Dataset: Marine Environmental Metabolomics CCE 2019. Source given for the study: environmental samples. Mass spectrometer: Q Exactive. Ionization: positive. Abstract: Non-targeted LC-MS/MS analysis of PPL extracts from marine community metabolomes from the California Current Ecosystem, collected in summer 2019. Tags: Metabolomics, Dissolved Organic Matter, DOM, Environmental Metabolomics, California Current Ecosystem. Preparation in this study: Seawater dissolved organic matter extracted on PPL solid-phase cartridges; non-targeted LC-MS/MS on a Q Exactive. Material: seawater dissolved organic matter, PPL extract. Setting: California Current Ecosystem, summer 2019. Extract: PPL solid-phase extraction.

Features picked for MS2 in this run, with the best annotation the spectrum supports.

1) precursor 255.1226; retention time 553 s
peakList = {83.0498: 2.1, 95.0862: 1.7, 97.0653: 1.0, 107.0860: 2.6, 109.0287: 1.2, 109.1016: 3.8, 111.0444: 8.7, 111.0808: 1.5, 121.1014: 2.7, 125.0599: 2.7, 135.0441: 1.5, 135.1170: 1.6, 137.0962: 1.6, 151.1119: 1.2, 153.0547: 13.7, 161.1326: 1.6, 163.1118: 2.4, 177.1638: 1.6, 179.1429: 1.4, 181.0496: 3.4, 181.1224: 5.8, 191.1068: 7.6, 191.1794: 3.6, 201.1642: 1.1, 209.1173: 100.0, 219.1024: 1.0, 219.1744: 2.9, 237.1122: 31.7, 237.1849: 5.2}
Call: Ion formula C13H19O5+; adduct and structure open. (p = 1.00).
Fragment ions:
- 111.0444: C6H7O2+
- 153.0547: C8H9O3+
- 181.1224: C11H17O2+ loss of C2H2O3
- 191.1068: C12H15O2+ loss of CH2O2 + H2O
- 209.1173: C12H17O3+ loss of CH2O2
- 237.1122: C13H17O4+ loss of H2O

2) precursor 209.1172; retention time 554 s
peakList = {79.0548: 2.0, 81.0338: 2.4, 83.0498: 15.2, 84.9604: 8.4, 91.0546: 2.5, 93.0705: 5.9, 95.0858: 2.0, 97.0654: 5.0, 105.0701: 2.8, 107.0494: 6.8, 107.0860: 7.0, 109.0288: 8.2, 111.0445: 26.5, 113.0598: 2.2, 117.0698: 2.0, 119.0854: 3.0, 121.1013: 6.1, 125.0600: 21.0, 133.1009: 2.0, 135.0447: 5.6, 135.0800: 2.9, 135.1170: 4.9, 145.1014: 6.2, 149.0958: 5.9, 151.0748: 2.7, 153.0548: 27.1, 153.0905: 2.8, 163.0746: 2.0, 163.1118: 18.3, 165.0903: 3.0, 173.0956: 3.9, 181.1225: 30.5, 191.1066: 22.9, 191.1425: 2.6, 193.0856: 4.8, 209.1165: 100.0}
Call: Ion formula C12H17O3+; adduct and structure open. (p = 1.00).
Fragment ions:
- 79.0548: C6H7+
- 81.0338: C5H5O+
- 83.0498: C5H7O+
- 91.0546: C7H7+
- 93.0705: C7H9+
- 95.0858: C7H11+
- 97.0654: C6H9O+
- 105.0701: C8H9+
- 107.0494: C7H7O+
- 107.0860: C8H11+
- 109.0288: C6H5O2+
- 111.0445: C6H7O2+ loss of C6H10O
- 113.0598: C6H9O2+ loss of C6H8O
- 117.0698: C9H9+ loss of C3H8O3
- 119.0854: C9H11+ loss of C3H6O3
- 121.1013: C9H13+ loss of C3H4O3
- 125.0600: C7H9O2+ loss of C5H8O
- 133.1009: C10H13+ loss of C2H4O3
- 135.0447: C8H7O2+ loss of C4H10O
- 135.0800: C9H11O+ loss of C3H6O2
- 135.1170: C10H15+ loss of C2H2O3
- 145.1014: C11H13+ loss of CH2O2 + H2O
- 149.0958: C10H13O+ loss of C2H4O2
- 153.0548: C8H9O3+ loss of C4H8
- 163.1118: C11H15O+ loss of CH2O2
- 181.1225: C11H17O2+ loss of CO
- 191.1066: C12H15O2+ loss of H2O
- 193.0856: C11H13O3+ loss of CH4
- 209.1165: precursor

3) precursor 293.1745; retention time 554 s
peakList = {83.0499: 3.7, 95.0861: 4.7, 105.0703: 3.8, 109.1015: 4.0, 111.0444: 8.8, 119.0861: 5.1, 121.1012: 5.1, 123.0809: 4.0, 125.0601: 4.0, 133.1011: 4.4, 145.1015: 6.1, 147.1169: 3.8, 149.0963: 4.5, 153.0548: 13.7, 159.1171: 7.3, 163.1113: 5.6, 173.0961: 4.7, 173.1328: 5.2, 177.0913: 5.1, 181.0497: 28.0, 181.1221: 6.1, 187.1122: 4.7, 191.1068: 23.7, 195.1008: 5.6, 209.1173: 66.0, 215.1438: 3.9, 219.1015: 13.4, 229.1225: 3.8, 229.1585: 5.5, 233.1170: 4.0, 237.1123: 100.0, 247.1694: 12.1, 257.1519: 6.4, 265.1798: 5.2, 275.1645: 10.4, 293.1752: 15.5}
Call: Ion formula C17H25O4+; adduct and structure open. (p = 0.99).
Fragment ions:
- 95.0861: C7H11+
- 111.0444: C6H7O2+
- 119.0861: C9H11+
- 121.1012: C9H13+
- 123.0809: C8H11O+
- 125.0601: C7H9O2+
- 133.1011: C10H13+
- 145.1015: C11H13+
- 149.0963: C10H13O+
- 153.0548: C8H9O3+
- 159.1171: C12H15+
- 173.1328: C13H17+
- 177.0913: C11H13O2+
- 181.0497: C9H9O4+
- 181.1221: C11H17O2+
- 187.1122: C13H15O+
- 191.1068: C12H15O2+
- 209.1173: C12H17O3+ loss of C5H8O
- 219.1015: C13H15O3+ loss of C4H10O
- 229.1585: C16H21O+ loss of CH2O2 + H2O
- 237.1123: C13H17O4+ loss of C4H8
- 247.1694: C16H23O2+ loss of CH2O2
- 265.1798: C16H25O3+ loss of CO
- 275.1645: C17H23O3+ loss of H2O
- 293.1752: precursor

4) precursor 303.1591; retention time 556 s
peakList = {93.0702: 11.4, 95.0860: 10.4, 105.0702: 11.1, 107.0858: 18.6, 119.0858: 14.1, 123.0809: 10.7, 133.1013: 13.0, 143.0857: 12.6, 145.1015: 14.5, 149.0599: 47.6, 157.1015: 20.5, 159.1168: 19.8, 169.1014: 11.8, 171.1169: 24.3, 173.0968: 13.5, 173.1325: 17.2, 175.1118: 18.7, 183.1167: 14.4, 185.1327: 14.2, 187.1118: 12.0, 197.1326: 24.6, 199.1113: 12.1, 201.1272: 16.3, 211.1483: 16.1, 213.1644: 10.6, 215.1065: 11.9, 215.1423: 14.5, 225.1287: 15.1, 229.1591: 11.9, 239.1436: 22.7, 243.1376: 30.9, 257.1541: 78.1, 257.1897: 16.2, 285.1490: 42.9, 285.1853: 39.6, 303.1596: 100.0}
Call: Ion formula C18H23O4+; adduct and structure open. (p = 1.00).
Fragment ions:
- 93.0702: C7H9+
- 95.0860: C7H11+
- 105.0702: C8H9+
- 107.0858: C8H11+
- 119.0858: C9H11+
- 123.0809: C8H11O+
- 133.1013: C10H13+
- 143.0857: C11H11+
- 145.1015: C11H13+
- 149.0599: C9H9O2+
- 159.1168: C12H15+
- 169.1014: C13H13+
- 171.1169: C13H15+
- 173.1325: C13H17+
- 175.1118: C12H15O+
- 183.1167: C14H15+
- 185.1327: C14H17+
- 187.1118: C13H15O+
- 197.1326: C15H17+
- 201.1272: C14H17O+
- 211.1483: C16H19+ loss of C2H4O4
- 213.1644: C16H21+ loss of C2H2O4
- 215.1065: C14H15O2+ loss of C4H8O2
- 225.1287: C16H17O+ loss of C2H6O3
- 229.1591: C16H21O+ loss of C2H2O3
- 239.1436: C17H19O+ loss of CH2O2 + H2O
- 257.1541: C17H21O2+ loss of CH2O2
- 285.1490: C18H21O3+ loss of H2O
- 303.1596: precursor

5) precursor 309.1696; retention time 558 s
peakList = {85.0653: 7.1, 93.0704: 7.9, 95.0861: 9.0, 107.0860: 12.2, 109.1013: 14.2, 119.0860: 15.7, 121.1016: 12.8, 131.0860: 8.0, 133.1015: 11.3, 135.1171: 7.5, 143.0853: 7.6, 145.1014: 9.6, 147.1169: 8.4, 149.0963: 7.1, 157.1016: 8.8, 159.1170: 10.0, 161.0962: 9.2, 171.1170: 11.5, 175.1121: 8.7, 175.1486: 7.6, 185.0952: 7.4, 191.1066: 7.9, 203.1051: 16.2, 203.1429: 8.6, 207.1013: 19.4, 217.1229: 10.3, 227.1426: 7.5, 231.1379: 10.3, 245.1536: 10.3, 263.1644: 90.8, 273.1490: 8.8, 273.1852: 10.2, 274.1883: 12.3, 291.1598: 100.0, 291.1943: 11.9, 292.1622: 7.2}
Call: C17H25O5+; most likely C17H24O5 as [M+H]+. No structure assigned. (p = 0.85).
Fragment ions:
- 85.0653: C5H9O+
- 93.0704: C7H9+
- 95.0861: C7H11+
- 107.0860: C8H11+
- 109.1013: C8H13+
- 119.0860: C9H11+
- 121.1016: C9H13+
- 131.0860: C10H11+
- 133.1015: C10H13+
- 135.1171: C10H15+
- 143.0853: C11H11+
- 145.1014: C11H13+
- 147.1169: C11H15+
- 149.0963: C10H13O+
- 159.1170: C12H15+
- 161.0962: C11H13O+
- 171.1170: C13H15+
- 175.1121: C12H15O+
- 175.1486: C13H19+
- 191.1066: C12H15O2+
- 203.1429: C14H19O+
- 207.1013: C12H15O3+
- 217.1229: C14H17O2+ loss of C3H8O3
- 231.1379: C15H19O2+ loss of C2H6O3
- 245.1536: C16H21O2+ loss of CH2O2 + H2O
- 263.1644: C16H23O3+ loss of CH2O2
- 273.1490: C17H21O3+ loss of 2 H2O
- 291.1598: C17H23O4+ loss of H2O

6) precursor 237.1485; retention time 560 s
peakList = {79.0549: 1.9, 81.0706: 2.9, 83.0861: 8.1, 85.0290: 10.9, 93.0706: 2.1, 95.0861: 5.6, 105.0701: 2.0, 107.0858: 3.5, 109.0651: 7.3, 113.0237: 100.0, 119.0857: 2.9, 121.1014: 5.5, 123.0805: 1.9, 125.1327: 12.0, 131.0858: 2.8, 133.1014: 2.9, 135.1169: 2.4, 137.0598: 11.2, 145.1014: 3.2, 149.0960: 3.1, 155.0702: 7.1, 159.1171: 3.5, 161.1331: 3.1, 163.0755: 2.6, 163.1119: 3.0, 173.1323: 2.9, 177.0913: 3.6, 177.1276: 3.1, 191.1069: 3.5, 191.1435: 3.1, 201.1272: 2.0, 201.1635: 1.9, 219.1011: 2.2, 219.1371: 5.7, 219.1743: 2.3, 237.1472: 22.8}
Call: Ion formula C14H21O3+; adduct and structure open. (p = 1.00).
Fragment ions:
- 83.0861: C6H11+
- 85.0290: C4H5O2+
- 95.0861: C7H11+
- 109.0651: C7H9O+
- 113.0237: C5H5O3+
- 121.1014: C9H13+
- 125.1327: C9H17+
- 137.0598: C8H9O2+
- 155.0702: C8H11O3+ loss of C6H10
- 237.1472: precursor

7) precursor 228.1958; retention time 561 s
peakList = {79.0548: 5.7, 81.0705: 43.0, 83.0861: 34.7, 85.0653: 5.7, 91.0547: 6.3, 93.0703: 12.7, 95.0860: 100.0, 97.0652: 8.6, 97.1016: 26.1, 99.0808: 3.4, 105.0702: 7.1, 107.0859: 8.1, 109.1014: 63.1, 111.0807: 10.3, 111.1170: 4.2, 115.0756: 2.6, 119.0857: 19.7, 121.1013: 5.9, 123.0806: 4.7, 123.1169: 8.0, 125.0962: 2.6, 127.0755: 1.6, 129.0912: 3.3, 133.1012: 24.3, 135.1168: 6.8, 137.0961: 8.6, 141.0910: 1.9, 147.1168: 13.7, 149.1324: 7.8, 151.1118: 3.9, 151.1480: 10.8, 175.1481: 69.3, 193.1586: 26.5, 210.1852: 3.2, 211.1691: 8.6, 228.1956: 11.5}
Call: Ion formula C13H26NO2+; adduct and structure open. Likely class: Fatty Acyls. (p = 1.00).
Fragment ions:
- 79.0548: C6H7+
- 81.0705: C6H9+
- 83.0861: C6H11+
- 85.0653: C5H9O+
- 91.0547: C7H7+
- 93.0703: C7H9+
- 95.0860: C7H11+
- 97.0652: C6H9O+
- 97.1016: C7H13+
- 105.0702: C8H9+
- 107.0859: C8H11+
- 109.1014: C8H13+
- 111.0807: C7H11O+
- 111.1170: C8H15+
- 119.0857: C9H11+
- 121.1013: C9H13+
- 123.0806: C8H11O+
- 123.1169: C9H15+
- 133.1012: C10H13+ loss of C3H13NO2
- 135.1168: C10H15+ loss of C3H11NO2
- 147.1168: C11H15+ loss of C2H11NO2
- 149.1324: C11H17+ loss of C2H9NO2
- 151.1480: C11H19+ loss of C2H7NO2
- 175.1481: C13H19+ loss of 2 H2O + NH3
- 193.1586: C13H21O+ loss of H2O + NH3
- 211.1691: C13H23O2+ loss of NH3
- 228.1956: precursor

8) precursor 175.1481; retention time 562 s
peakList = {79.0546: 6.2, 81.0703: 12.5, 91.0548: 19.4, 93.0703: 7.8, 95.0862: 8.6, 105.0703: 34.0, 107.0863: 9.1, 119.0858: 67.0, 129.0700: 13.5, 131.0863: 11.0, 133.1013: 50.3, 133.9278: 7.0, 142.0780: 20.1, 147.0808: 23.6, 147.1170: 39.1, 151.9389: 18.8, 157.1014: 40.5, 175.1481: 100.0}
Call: Ion formula C13H19+; adduct and structure open. May be an in-source fragment. (p = 0.99).
Fragment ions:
- 79.0546: C6H7+ loss of C7H12
- 81.0703: C6H9+ loss of C7H10
- 91.0548: C7H7+ loss of C6H12
- 93.0703: C7H9+ loss of C6H10
- 95.0862: C7H11+ loss of C6H8
- 105.0703: C8H9+ loss of C5H10
- 107.0863: C8H11+ loss of C5H8
- 119.0858: C9H11+ loss of C4H8
- 131.0863: C10H11+ loss of C3H8
- 133.1013: C10H13+ loss of C3H6
- 147.1170: C11H15+ loss of C2H4
- 175.1481: precursor

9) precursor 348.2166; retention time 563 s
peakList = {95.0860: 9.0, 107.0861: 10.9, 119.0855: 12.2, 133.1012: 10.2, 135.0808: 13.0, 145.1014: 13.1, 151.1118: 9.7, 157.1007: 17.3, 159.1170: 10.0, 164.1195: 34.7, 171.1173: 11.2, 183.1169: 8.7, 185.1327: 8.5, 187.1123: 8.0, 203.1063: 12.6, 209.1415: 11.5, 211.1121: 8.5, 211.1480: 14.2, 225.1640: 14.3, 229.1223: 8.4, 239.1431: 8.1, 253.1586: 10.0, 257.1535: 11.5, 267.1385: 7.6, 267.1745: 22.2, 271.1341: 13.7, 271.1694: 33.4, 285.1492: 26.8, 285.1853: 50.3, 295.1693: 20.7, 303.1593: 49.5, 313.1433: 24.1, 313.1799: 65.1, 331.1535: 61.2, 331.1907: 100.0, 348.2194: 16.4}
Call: C20H30NO4+; most likely C20H26O4 as [M+NH4]+. No structure assigned. (p = 0.97).
Fragment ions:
- 95.0860: C7H11+
- 107.0861: C8H11+
- 119.0855: C9H11+
- 133.1012: C10H13+
- 135.0808: C9H11O+
- 145.1014: C11H13+
- 151.1118: C10H15O+
- 159.1170: C12H15+
- 164.1195: C11H16O+•
- 171.1173: C13H15+
- 183.1169: C14H15+
- 185.1327: C14H17+
- 187.1123: C13H15O+
- 209.1415: C12H19NO2+•
- 211.1480: C16H19+
- 225.1640: C17H21+
- 229.1223: C15H17O2+
- 239.1431: C17H19O+
- 253.1586: C18H21O+ loss of C2H9NO3
- 257.1535: C17H21O2+ loss of C3H9NO2
- 267.1385: C18H19O2+ loss of C2H11NO2
- 267.1745: C19H23O+ loss of CH7NO3
- 271.1341: C17H19O3+ loss of C3H11NO
- 271.1694: C18H23O2+ loss of C2H7NO2
- 285.1492: C18H21O3+ loss of C2H9NO
- 285.1853: C19H25O2+ loss of CH5NO2
- 295.1693: C20H23O2+ loss of 2 H2O + NH3
- 303.1593: C18H23O4+ loss of C2H7N
- 313.1799: C20H25O3+ loss of H2O + NH3
- 331.1907: C20H27O4+ loss of NH3
- 348.2194: precursor

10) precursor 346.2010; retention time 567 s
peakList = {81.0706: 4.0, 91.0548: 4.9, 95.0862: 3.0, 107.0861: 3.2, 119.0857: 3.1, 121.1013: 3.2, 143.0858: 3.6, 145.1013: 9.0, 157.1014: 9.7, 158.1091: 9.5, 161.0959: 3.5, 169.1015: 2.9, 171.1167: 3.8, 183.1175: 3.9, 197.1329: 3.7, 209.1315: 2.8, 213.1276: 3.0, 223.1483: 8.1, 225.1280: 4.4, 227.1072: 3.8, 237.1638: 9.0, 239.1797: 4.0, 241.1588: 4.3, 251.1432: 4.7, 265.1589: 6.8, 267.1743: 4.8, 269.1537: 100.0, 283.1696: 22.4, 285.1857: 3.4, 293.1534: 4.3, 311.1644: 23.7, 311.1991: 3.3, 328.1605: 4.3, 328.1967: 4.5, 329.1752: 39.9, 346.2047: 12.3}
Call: C20H28NO4+; most likely C20H24O4 as [M+NH4]+. No structure assigned. (p = 0.94).
Fragment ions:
- 91.0548: C7H7+
- 145.1013: C11H13+
- 223.1483: C17H19+
- 225.1280: C16H17O+
- 237.1638: C18H21+
- 241.1588: C17H21O+
- 251.1432: C18H19O+ loss of C2H9NO3
- 265.1589: C19H21O+ loss of CH7NO3
- 267.1743: C19H23O+ loss of CH5NO3
- 269.1537: C18H21O2+ loss of C2H7NO2
- 283.1696: C19H23O2+ loss of CH5NO2
- 311.1644: C20H23O3+ loss of H2O + NH3
- 329.1752: C20H25O4+ loss of NH3
- 346.2047: precursor

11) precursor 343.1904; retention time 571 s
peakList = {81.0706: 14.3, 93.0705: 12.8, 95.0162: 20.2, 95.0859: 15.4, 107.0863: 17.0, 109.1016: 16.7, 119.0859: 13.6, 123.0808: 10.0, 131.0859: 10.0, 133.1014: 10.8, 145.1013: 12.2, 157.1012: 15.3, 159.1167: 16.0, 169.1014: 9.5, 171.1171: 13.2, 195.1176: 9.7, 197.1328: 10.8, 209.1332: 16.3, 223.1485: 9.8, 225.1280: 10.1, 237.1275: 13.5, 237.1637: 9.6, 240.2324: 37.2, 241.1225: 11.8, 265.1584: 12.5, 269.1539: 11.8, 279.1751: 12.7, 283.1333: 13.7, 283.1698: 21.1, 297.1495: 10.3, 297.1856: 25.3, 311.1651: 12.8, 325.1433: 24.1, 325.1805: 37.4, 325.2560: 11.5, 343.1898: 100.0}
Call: Ion formula C21H27O4+; adduct and structure open. (p = 1.00).
Fragment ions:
- 81.0706: C6H9+
- 93.0705: C7H9+
- 95.0859: C7H11+
- 107.0863: C8H11+
- 109.1016: C8H13+
- 119.0859: C9H11+
- 123.0808: C8H11O+
- 131.0859: C10H11+
- 133.1014: C10H13+
- 145.1013: C11H13+
- 159.1167: C12H15+
- 169.1014: C13H13+
- 171.1171: C13H15+
- 195.1176: C15H15+
- 197.1328: C15H17+
- 209.1332: C16H17+
- 223.1485: C17H19+
- 225.1280: C16H17O+
- 237.1275: C17H17O+
- 237.1637: C18H21+
- 241.1225: C16H17O2+
- 269.1539: C18H21O2+ loss of C3H6O2
- 279.1751: C20H23O+ loss of CH2O2 + H2O
- 283.1333: C18H19O3+ loss of C3H8O
- 283.1698: C19H23O2+ loss of C2H4O2
- 297.1495: C19H21O3+ loss of C2H6O
- 297.1856: C20H25O2+ loss of CH2O2
- 311.1651: C20H23O3+ loss of CH4O
- 325.1805: C21H25O3+ loss of H2O
- 343.1898: precursor

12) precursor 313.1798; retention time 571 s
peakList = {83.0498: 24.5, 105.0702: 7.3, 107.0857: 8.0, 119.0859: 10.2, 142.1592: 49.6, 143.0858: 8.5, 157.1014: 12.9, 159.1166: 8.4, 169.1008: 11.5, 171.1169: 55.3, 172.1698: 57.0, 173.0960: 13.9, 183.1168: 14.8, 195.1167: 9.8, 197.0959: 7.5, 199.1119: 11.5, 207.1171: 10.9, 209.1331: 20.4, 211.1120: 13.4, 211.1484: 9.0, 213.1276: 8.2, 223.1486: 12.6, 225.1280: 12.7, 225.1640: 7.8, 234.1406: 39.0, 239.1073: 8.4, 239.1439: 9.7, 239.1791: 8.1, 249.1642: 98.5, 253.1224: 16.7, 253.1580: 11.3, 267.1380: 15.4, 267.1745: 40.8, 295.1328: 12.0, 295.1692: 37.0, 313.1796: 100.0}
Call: Ion formula C20H25O3+; adduct and structure open. (p = 0.99).
Fragment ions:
- 83.0498: C5H7O+
- 105.0702: C8H9+
- 107.0857: C8H11+
- 119.0859: C9H11+
- 143.0858: C11H11+
- 159.1166: C12H15+
- 169.1008: C13H13+
- 171.1169: C13H15+
- 183.1168: C14H15+
- 195.1167: C15H15+
- 197.0959: C14H13O+
- 199.1119: C14H15O+
- 207.1171: C16H15+
- 209.1331: C16H17+
- 211.1120: C15H15O+
- 211.1484: C16H19+
- 213.1276: C15H17O+
- 223.1486: C17H19+ loss of C3H6O3
- 225.1280: C16H17O+ loss of C4H8O2
- 225.1640: C17H21+ loss of C3H4O3
- 234.1406: C18H18+•
- 239.1073: C16H15O2+ loss of C4H10O
- 239.1439: C17H19O+ loss of C3H6O2
- 249.1642: C19H21+ loss of CH2O2 + H2O
- 253.1224: C17H17O2+ loss of C3H8O
- 267.1380: C18H19O2+ loss of C2H6O
- 267.1745: C19H23O+ loss of CH2O2
- 313.1796: precursor

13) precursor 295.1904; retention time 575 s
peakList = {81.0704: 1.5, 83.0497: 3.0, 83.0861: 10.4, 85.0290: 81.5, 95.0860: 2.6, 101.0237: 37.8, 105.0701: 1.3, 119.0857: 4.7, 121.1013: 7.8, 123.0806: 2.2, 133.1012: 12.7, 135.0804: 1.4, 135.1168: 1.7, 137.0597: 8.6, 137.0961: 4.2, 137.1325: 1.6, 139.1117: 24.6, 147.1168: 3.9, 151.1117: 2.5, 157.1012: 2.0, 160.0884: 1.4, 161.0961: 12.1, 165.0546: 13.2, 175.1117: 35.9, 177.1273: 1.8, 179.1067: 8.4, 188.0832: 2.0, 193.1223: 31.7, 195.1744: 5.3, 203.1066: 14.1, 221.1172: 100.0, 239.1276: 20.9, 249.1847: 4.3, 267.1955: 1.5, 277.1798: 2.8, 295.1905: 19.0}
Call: C17H27O4+; most likely C17H26O4 as [M+H]+. No structure assigned. (p = 0.87).
Fragment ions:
- 83.0861: C6H11+
- 85.0290: C4H5O2+
- 101.0237: C4H5O3+
- 119.0857: C9H11+
- 121.1013: C9H13+
- 133.1012: C10H13+
- 137.0597: C8H9O2+
- 137.0961: C9H13O+
- 139.1117: C9H15O+
- 161.0961: C11H13O+
- 165.0546: C9H9O3+
- 175.1117: C12H15O+
- 179.1067: C11H15O2+
- 193.1223: C12H17O2+
- 195.1744: C13H23O+
- 221.1172: C13H17O3+ loss of C4H10O
- 239.1276: C13H19O4+ loss of C4H8
- 249.1847: C16H25O2+ loss of CH2O2
- 295.1905: precursor

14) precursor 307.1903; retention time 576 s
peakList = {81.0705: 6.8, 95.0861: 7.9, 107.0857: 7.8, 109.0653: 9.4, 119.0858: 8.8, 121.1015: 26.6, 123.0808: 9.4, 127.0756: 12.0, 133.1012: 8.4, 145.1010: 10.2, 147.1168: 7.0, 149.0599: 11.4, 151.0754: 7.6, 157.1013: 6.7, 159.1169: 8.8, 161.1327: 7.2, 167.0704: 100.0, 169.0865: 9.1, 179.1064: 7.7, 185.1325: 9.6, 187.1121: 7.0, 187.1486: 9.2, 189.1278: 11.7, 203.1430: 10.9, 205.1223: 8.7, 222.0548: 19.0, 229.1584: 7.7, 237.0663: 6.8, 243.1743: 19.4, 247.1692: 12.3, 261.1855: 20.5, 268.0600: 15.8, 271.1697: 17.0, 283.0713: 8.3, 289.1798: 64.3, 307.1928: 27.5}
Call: Ion formula C18H27O4+; adduct and structure open. (p = 1.00).
Fragment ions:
- 81.0705: C6H9+
- 95.0861: C7H11+
- 107.0857: C8H11+
- 109.0653: C7H9O+
- 119.0858: C9H11+
- 121.1015: C9H13+
- 123.0808: C8H11O+
- 127.0756: C7H11O2+
- 133.1012: C10H13+
- 145.1010: C11H13+
- 147.1168: C11H15+
- 149.0599: C9H9O2+
- 151.0754: C9H11O2+
- 159.1169: C12H15+
- 161.1327: C12H17+
- 167.0704: C9H11O3+
- 169.0865: C9H13O3+
- 179.1064: C11H15O2+
- 185.1325: C14H17+
- 187.1121: C13H15O+
- 187.1486: C14H19+
- 189.1278: C13H17O+
- 203.1430: C14H19O+
- 205.1223: C13H17O2+
- 243.1743: C17H23O+ loss of CH2O2 + H2O
- 247.1692: C16H23O2+ loss of C2H4O2
- 261.1855: C17H25O2+ loss of CH2O2
- 271.1697: C18H23O2+ loss of 2 H2O
- 289.1798: C18H25O3+ loss of H2O
- 307.1928: precursor

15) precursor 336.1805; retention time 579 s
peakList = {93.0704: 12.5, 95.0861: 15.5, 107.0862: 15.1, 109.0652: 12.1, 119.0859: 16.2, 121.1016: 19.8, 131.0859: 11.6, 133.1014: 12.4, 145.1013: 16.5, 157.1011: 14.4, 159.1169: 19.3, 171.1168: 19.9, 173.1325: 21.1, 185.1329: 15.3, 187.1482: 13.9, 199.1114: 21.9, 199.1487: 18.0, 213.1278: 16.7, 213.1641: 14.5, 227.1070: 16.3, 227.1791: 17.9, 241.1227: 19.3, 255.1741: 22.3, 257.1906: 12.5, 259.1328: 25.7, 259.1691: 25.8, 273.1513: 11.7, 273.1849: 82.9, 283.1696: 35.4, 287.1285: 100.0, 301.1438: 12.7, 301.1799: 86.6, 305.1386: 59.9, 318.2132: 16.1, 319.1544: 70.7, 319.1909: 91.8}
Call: C18H26NO5+; most likely C18H22O5 as [M+NH4]+. No structure assigned. (p = 0.94).
Fragment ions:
- 93.0704: C7H9+
- 95.0861: C7H11+
- 107.0862: C8H11+
- 109.0652: C7H9O+
- 119.0859: C9H11+
- 121.1016: C9H13+
- 131.0859: C10H11+
- 133.1014: C10H13+
- 145.1013: C11H13+
- 159.1169: C12H15+
- 171.1168: C13H15+
- 173.1325: C13H17+
- 185.1329: C14H17+
- 187.1482: C14H19+
- 199.1114: C14H15O+
- 199.1487: C15H19+
- 213.1278: C15H17O+
- 213.1641: C16H21+
- 227.1070: C15H15O2+
- 241.1227: C16H17O2+ loss of C2H9NO3
- 259.1328: C16H19O3+ loss of C2H7NO2
- 259.1691: C17H23O2+ loss of CH3NO3
- 287.1285: C17H19O4+ loss of CH7NO
- 301.1438: C18H21O4+ loss of H2O + NH3
- 305.1386: C17H21O5+ loss of CH5N
- 319.1544: C18H23O5+ loss of NH3

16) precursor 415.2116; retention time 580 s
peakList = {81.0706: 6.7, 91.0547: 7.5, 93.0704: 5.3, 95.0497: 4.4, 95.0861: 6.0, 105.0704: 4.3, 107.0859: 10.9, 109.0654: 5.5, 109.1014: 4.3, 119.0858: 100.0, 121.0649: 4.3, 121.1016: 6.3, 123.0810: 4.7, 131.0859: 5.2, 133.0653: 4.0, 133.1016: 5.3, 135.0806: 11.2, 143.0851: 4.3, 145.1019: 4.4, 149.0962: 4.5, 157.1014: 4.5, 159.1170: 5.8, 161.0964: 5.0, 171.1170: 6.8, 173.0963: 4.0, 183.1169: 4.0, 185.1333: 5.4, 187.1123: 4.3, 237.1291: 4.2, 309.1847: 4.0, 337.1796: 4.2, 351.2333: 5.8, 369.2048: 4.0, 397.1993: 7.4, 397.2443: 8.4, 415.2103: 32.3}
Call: Ion formula C24H31O6+; adduct and structure open. (p = 0.99).
Fragment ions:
- 81.0706: C6H9+
- 91.0547: C7H7+
- 93.0704: C7H9+
- 95.0497: C6H7O+
- 95.0861: C7H11+
- 105.0704: C8H9+
- 107.0859: C8H11+
- 109.0654: C7H9O+
- 109.1014: C8H13+
- 119.0858: C9H11+
- 121.0649: C8H9O+
- 121.1016: C9H13+
- 123.0810: C8H11O+
- 131.0859: C10H11+
- 133.0653: C9H9O+
- 133.1016: C10H13+
- 135.0806: C9H11O+
- 143.0851: C11H11+
- 145.1019: C11H13+
- 149.0962: C10H13O+
- 159.1170: C12H15+
- 161.0964: C11H13O+
- 171.1170: C13H15+
- 183.1169: C14H15+
- 185.1333: C14H17+
- 187.1123: C13H15O+
- 237.1291: C17H17O+
- 415.2103: precursor

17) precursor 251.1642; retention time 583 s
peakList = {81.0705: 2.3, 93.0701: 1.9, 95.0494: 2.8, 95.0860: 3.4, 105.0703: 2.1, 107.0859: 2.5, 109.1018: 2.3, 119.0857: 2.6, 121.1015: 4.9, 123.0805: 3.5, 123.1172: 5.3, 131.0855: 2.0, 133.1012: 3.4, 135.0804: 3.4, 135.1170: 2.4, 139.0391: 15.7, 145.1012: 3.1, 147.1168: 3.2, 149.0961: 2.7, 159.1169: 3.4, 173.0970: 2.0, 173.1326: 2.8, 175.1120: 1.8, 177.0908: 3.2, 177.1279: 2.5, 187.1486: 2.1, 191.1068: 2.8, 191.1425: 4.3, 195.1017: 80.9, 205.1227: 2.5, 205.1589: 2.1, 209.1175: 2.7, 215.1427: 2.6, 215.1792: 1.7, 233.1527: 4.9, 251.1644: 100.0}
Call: Ion formula C15H23O3+; adduct and structure open. Likely class: Benzene and substituted derivatives. (p = 1.00).
Fragment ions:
- 95.0860: C7H11+
- 121.1015: C9H13+
- 123.0805: C8H11O+
- 123.1172: C9H15+
- 133.1012: C10H13+
- 135.0804: C9H11O+
- 139.0391: C7H7O3+
- 147.1168: C11H15+
- 159.1169: C12H15+ loss of C3H8O3
- 177.0908: C11H13O2+ loss of C4H10O
- 195.1017: C11H15O3+ loss of C4H8
- 251.1644: precursor

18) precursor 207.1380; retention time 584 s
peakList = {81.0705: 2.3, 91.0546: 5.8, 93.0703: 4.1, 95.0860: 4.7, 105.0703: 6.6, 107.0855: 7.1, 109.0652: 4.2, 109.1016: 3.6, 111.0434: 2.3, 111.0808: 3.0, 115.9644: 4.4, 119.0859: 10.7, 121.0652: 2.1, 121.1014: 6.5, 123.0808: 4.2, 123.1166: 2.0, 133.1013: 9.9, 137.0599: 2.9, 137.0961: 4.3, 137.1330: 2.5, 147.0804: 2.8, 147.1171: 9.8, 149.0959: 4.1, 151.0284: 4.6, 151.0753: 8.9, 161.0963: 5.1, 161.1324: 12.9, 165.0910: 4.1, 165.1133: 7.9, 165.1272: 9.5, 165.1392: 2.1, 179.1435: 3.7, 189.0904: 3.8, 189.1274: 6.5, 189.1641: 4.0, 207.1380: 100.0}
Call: Ion formula C13H19O2+; adduct and structure open. (p = 1.00).
Fragment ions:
- 81.0705: C6H9+
- 91.0546: C7H7+
- 93.0703: C7H9+
- 95.0860: C7H11+
- 105.0703: C8H9+
- 107.0855: C8H11+
- 109.0652: C7H9O+ loss of C6H10O
- 109.1016: C8H13+ loss of C5H6O2
- 111.0808: C7H11O+ loss of C6H8O
- 119.0859: C9H11+ loss of C4H8O2
- 121.0652: C8H9O+ loss of C5H10O
- 121.1014: C9H13+ loss of C4H6O2
- 123.0808: C8H11O+ loss of C5H8O
- 123.1166: C9H15+ loss of C4H4O2
- 133.1013: C10H13+ loss of C3H6O2
- 137.0599: C8H9O2+ loss of C5H10
- 137.0961: C9H13O+ loss of C4H6O
- 137.1330: C10H17+ loss of C3H2O2
- 147.0804: C10H11O+ loss of C3H8O
- 147.1171: C11H15+ loss of C2H4O2
- 149.0959: C10H13O+ loss of C3H6O
- 151.0753: C9H11O2+ loss of C4H8
- 161.0963: C11H13O+ loss of C2H6O
- 161.1324: C12H17+ loss of CH2O2
- 165.0910: C10H13O2+ loss of C3H6
- 165.1272: C11H17O+ loss of C2H2O
- 179.1435: C12H19O+ loss of CO
- 189.1274: C13H17O+ loss of H2O
- 207.1380: precursor
